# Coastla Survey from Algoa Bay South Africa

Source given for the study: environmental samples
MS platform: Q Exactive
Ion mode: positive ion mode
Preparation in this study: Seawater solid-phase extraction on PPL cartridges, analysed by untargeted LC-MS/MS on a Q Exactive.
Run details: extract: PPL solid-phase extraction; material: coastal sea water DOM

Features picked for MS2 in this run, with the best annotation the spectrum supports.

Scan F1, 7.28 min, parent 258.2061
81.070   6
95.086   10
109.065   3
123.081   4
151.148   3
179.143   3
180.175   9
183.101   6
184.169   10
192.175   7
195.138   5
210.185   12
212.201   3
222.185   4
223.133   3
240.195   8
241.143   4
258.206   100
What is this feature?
The ion is C14H28NO3+.
Assigned peaks: 81.070 = C6H9+ | 95.086 = C7H11+ | 109.065 = C7H9O+ | 151.148 = C11H19+ | 179.143 = C12H19O+ loss of C2H9NO2 | 180.175 = C12H22N+ loss of C2H6O3 | 184.169 = C11H22NO+ loss of C3H6O2 | 192.175 = C13H22N+ loss of CH6O3 | 195.138 = C12H19O2+ loss of C2H9NO | 210.185 = C13H24NO+ loss of CH4O2 | 212.201 = C13H26NO+ loss of CH2O2 | 222.185 = C14H24NO+ loss of 2 H2O | 258.206 = C14H28NO3+ precursor

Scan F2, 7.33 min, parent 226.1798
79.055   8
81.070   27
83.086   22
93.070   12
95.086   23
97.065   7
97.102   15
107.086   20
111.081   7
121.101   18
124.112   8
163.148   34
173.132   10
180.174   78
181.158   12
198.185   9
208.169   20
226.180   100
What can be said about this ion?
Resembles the [M+H-H2O]+ spectrum of Brassylic acid (O=C(O)CCCCCCCCCCCC(=O)O, m/z 227.1642); the precursor differs by +HN -O. That gives C13H24NO2+. Reads as O replaced by NH (such as acid to amide). The formula is firmer than the structure.
Assigned peaks: 79.055 = C6H7+ | 81.070 = C6H9+ | 83.086 = C6H11+ | 93.070 = C7H9+ | 95.086 = C7H11+ | 97.065 = C6H9O+ | 97.102 = C7H13+ | 107.086 = C8H11+ | 111.081 = C7H11O+ | 124.112 = C8H14N+ | 163.148 = C12H19+ loss of CH5NO2 | 173.132 = C13H17+ loss of 2 H2O + NH3 | 180.174 = C12H22N+ loss of CH2O2 | 181.158 = C12H21O+ loss of CH3NO | 208.169 = C13H22NO+ loss of H2O | 226.180 = C13H24NO2+ precursor

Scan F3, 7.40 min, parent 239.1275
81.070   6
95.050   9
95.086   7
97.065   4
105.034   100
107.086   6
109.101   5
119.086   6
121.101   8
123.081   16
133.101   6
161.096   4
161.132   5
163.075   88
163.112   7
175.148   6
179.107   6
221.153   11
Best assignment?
Likely formula C13H18O4 ([M+H]+, ion C13H19O4+). Likely class: Benzene and substituted derivatives.
Assigned peaks: 81.070 = C6H9+ | 95.050 = C6H7O+ | 95.086 = C7H11+ | 97.065 = C6H9O+ | 105.034 = C7H5O+ | 107.086 = C8H11+ | 109.101 = C8H13+ | 119.086 = C9H11+ | 133.101 = C10H13+ | 161.096 = C11H13O+ loss of C2H6O3 | 161.132 = C12H17+ loss of CH2O4 | 163.075 = C10H11O2+ loss of C3H8O2 | 163.112 = C11H15O+ loss of C2H4O3 | 179.107 = C11H15O2+ loss of C2H4O2

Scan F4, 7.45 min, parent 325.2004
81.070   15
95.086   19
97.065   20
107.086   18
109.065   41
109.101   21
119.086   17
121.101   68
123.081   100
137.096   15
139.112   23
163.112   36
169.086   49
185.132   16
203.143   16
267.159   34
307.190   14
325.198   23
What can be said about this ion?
The ion is C18H29O5+.
Assigned peaks: 81.070 = C6H9+ | 95.086 = C7H11+ | 97.065 = C6H9O+ | 107.086 = C8H11+ | 109.065 = C7H9O+ | 109.101 = C8H13+ | 119.086 = C9H11+ | 139.112 = C9H15O+ | 163.112 = C11H15O+ | 169.086 = C9H13O3+ | 203.143 = C14H19O+ | 267.159 = C15H23O4+ loss of C3H6O | 307.190 = C18H27O4+ loss of H2O | 325.198 = C18H29O5+ precursor

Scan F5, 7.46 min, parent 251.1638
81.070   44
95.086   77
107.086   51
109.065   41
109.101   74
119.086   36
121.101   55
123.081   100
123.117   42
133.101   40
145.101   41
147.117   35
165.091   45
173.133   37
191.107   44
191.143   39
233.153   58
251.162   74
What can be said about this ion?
The ion is C15H23O3+.
Assigned peaks: 81.070 = C6H9+ | 95.086 = C7H11+ | 107.086 = C8H11+ | 109.065 = C7H9O+ | 109.101 = C8H13+ | 119.086 = C9H11+ | 123.117 = C9H15+ | 133.101 = C10H13+ | 145.101 = C11H13+ | 147.117 = C11H15+ | 165.091 = C10H13O2+ loss of C5H10O | 173.133 = C13H17+ loss of C2H6O3 | 191.107 = C12H15O2+ loss of C3H8O | 191.143 = C13H19O+ loss of C2H4O2 | 233.153 = C15H21O2+ loss of H2O | 251.162 = C15H23O3+ precursor
